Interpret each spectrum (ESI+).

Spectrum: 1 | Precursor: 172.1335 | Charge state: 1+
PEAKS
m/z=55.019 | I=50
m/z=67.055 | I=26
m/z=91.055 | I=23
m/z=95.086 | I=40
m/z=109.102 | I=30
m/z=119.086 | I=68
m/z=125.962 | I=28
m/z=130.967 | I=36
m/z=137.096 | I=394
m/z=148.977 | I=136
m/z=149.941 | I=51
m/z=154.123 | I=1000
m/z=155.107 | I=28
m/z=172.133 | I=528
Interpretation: [M+H]+ of gabapentin (C9H17NO2); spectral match. NCC1(CC(=O)O)CCCCC1. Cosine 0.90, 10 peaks. Elutes at 0.9 min.

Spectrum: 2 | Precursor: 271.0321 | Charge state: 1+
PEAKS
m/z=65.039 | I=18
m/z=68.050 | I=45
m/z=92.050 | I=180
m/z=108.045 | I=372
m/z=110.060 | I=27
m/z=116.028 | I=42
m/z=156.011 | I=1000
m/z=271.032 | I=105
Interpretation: Neutral formula C9H10N4O2S2 ([M+H]+); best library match sulfamethizole, SMILES Cc1nnc(NS(=O)(=O)c2ccc(N)cc2)s1. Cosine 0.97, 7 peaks. Elutes at 2.3 min.

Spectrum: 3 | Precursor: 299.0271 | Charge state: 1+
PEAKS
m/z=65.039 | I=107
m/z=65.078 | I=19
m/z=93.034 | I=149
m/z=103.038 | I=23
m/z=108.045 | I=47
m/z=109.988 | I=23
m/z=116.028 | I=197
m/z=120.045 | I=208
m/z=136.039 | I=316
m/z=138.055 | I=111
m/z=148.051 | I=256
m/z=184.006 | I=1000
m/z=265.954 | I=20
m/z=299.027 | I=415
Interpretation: Ion C10H11N4O3S2+, likely [M+H]+ of C10H10N4O3S2; structure open. Likely class: Benzene and substituted derivatives. (p = 1.00). Elutes at 2.6 min.
Structure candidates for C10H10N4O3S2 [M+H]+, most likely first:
Cc1nnc(NS(=O)(=O)c2ccc(NC=O)cc2)s1 (in silico), p=0.22
none of these, p=0.78

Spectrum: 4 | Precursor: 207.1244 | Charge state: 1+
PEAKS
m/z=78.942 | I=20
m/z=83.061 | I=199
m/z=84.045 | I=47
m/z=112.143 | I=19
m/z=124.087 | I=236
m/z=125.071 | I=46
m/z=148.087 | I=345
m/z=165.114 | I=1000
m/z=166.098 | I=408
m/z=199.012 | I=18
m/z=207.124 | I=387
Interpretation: Peaks explained: 166.098 C8H12N3O+, 165.114 C8H13N4+, 148.087 C8H10N3+. Ion formula C10H15N4O+; adduct and structure open. (p = 1.00). Elutes at 3.1 min.

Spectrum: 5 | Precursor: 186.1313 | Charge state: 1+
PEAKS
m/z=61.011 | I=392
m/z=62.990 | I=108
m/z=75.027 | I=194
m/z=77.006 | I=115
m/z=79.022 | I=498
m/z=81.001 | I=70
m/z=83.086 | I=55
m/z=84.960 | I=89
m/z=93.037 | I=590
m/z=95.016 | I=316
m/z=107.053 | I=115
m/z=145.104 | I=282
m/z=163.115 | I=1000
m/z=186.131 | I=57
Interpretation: No annotation. Elutes at 3.4 min.

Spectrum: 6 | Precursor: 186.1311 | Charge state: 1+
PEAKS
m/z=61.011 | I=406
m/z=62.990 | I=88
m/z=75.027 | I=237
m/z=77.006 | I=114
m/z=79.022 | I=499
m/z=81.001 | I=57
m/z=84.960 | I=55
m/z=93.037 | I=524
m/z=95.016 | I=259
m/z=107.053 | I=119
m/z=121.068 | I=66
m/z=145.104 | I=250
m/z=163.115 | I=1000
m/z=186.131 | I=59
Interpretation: No annotation. Elutes at 3.7 min.

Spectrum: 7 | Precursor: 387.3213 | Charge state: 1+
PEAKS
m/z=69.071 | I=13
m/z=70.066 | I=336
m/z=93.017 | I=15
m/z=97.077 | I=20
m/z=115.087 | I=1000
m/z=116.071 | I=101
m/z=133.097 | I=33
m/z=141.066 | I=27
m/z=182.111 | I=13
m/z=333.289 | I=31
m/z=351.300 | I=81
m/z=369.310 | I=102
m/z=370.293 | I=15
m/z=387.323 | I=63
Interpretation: Assigned ions: 369.310 C21H41N2O3+, 351.300 C21H39N2O2+, 133.097 C5H13N2O2+, 116.071 C5H10NO2+, 115.087 C5H11N2O+, 70.066 C4H8N+. C21H42N2O4, [M+H]+: 3-hydroxyhexadecanoyl ornithine or an isomer (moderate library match). CCCCCCCCCCCCCC(O)CC(=O)NC(CCCN)C(=O)O Ambiguous: (3-hydroxypentadecanoyl)lysine fits too. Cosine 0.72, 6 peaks. Elutes at 4.6 min.

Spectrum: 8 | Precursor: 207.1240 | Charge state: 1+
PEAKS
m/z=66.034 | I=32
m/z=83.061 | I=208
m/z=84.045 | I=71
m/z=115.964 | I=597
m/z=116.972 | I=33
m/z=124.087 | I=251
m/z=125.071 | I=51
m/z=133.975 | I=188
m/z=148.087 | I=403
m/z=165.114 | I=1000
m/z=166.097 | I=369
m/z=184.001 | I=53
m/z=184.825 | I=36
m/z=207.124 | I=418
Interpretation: Ion formula C10H15N4O+; adduct and structure open. (p = 0.95). Elutes at 4.9 min.

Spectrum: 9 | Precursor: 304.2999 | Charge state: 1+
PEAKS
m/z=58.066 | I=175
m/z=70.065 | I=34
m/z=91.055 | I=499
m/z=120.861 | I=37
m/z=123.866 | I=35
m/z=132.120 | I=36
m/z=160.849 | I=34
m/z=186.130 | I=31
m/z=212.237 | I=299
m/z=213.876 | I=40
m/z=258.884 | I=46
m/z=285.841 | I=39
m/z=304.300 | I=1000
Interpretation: Assigned ions: 212.237 C14H30N+, 91.055 C7H7+, 58.066 C3H8N+. Benzododecinium, CCCCCCCCCCCC[N+](C)(C)Cc1ccccc1 or a close isomer (C21H38N, [M]+). Likely class: Benzene and substituted derivatives. (p = 0.94). Elutes at 5.2 min.
Structure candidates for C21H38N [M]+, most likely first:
Benzododecinium, CCCCCCCCCCCC[N+](C)(C)Cc1ccccc1, p=0.94
none of these, p=0.06

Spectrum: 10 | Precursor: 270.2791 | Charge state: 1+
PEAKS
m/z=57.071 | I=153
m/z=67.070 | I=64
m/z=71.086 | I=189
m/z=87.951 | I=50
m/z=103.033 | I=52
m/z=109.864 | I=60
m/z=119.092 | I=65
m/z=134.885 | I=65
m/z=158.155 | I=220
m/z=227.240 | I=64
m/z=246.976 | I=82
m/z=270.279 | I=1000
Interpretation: Main product ions: 158.155 C9H20NO+, 71.086 C5H11+, 57.071 C4H9+. Ion formula C17H36NO+; adduct and structure open. (p = 0.93). Elutes at 6.5 min.
Structure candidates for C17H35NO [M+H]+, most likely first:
Capsi-amide, CC(=O)NCCCCCCCCCCCCC(C)C, p=0.11
7-methyl-N-octyloctanamide, CCCCCCCCNC(=O)CCCCCC(C)C, p=0.10
N-octylnonanamide, CCCCCCCCNC(=O)CCCCCCCC, p=0.06
N-Methyl hexadecanamide, CCCCCCCCCCCCCCCC(=O)NC, p=0.04
none of these, p=0.69

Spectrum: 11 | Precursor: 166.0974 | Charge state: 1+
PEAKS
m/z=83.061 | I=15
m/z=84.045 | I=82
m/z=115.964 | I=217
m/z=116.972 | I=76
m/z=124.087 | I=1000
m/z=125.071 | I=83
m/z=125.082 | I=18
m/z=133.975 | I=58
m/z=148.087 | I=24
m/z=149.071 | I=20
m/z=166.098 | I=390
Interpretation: Ion C8H12N3O+, likely [M+H]+ of C8H11N3O; structure open. (p = 0.95). Elutes at 7.3 min.
Structure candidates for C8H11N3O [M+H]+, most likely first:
N-(4,6-dimethylpyrimidin-2-yl)acetamide, CC(=O)Nc1nc(C)cc(C)n1, p=0.05
N-(2,5-dimethylpyrimidin-4-yl)acetamide, CC(=O)Nc1nc(C)ncc1C (in silico), p=0.05
none of these, p=0.90

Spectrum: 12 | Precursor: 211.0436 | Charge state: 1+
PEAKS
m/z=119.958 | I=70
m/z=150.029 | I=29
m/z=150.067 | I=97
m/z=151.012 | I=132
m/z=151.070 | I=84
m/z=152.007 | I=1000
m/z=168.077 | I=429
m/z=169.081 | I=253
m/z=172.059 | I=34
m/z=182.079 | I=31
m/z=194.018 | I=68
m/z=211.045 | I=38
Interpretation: No annotation. Elutes at 7.5 min.

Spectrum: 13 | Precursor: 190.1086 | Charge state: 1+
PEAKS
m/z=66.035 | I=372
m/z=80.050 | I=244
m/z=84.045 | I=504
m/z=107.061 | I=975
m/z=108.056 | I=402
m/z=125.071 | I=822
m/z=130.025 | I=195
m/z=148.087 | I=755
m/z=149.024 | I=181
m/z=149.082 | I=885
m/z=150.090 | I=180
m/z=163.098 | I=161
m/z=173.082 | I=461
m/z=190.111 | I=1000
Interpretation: Assigned ions: 149.082 C7H9N4+, 148.087 C8H10N3+, 107.061 C6H7N2+. Ion formula C9H12N5+; adduct and structure open. (p = 0.99). Elutes at 7.6 min.

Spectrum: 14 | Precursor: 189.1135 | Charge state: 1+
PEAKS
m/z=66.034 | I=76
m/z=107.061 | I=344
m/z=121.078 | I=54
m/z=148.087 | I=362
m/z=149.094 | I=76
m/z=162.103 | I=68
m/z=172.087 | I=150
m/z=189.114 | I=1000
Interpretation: Ion formula C10H13N4+; adduct and structure open. (p = 0.99). Elutes at 7.7 min.

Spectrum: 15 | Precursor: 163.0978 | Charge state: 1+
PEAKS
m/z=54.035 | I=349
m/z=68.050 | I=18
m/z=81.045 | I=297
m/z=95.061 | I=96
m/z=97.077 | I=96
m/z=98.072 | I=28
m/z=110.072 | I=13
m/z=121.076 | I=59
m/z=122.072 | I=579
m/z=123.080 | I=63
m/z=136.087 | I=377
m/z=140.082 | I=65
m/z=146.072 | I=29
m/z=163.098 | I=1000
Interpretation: Ion formula C8H11N4+; adduct and structure open. (p = 1.00). Elutes at 7.8 min.

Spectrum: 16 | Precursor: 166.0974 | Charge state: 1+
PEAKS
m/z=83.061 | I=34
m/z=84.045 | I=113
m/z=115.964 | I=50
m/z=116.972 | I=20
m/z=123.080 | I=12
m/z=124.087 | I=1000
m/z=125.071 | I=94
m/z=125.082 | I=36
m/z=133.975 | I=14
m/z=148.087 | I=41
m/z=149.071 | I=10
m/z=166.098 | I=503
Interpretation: Ion formula C8H12N3O+; adduct and structure open. (p = 1.00). Elutes at 8.0 min.

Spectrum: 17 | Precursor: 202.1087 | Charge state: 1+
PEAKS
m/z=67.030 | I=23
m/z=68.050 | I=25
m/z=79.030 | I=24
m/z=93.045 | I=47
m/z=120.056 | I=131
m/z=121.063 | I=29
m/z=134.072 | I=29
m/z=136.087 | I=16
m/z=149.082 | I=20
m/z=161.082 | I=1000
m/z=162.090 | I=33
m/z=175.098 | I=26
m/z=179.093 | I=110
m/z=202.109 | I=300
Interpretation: Fragment formulas: 161.082 C8H9N4+, 120.056 C6H6N3+, 93.045 C5H5N2+. Ion formula C10H12N5+; adduct and structure open. (p = 1.00). Elutes at 8.1 min.

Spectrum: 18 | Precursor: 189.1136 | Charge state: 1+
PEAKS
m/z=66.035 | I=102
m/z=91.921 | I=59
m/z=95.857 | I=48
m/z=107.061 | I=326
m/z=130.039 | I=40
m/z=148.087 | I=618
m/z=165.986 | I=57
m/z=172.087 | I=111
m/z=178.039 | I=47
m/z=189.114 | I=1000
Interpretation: Assigned ions: 172.087 C10H10N3+, 148.087 C8H10N3+, 130.039 C7H4N3+, 107.061 C6H7N2+, 66.035 C4H4N+. Ion formula C10H13N4+; adduct and structure open. (p = 0.99). Elutes at 8.4 min.

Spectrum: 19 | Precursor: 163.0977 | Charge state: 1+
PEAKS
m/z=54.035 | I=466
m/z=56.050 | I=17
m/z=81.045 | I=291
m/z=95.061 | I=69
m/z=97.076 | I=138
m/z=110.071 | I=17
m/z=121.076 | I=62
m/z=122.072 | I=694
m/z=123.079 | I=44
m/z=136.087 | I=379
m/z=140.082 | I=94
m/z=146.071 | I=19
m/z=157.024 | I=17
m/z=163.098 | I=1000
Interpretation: Peaks explained: 136.087 C7H10N3+, 122.072 C6H8N3+, 81.045 C4H5N2+, 54.035 C3H4N+. Ion formula C8H11N4+; adduct and structure open. (p = 1.00). Elutes at 8.8 min.

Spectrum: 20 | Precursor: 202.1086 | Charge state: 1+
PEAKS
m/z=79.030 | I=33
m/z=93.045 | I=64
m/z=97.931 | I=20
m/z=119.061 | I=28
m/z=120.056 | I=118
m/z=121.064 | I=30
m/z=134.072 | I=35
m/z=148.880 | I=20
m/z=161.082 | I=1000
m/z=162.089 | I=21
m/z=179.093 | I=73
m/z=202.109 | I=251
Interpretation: Fragments: 161.082 C8H9N4+, 120.056 C6H6N3+. Ion formula C10H12N5+; adduct and structure open. (p = 1.00). Elutes at 9.1 min.

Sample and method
MS platform: Q Exactive
Study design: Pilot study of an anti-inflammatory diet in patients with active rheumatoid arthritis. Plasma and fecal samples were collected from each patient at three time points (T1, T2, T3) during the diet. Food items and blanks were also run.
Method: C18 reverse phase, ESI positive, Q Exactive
Run type: blank
Title: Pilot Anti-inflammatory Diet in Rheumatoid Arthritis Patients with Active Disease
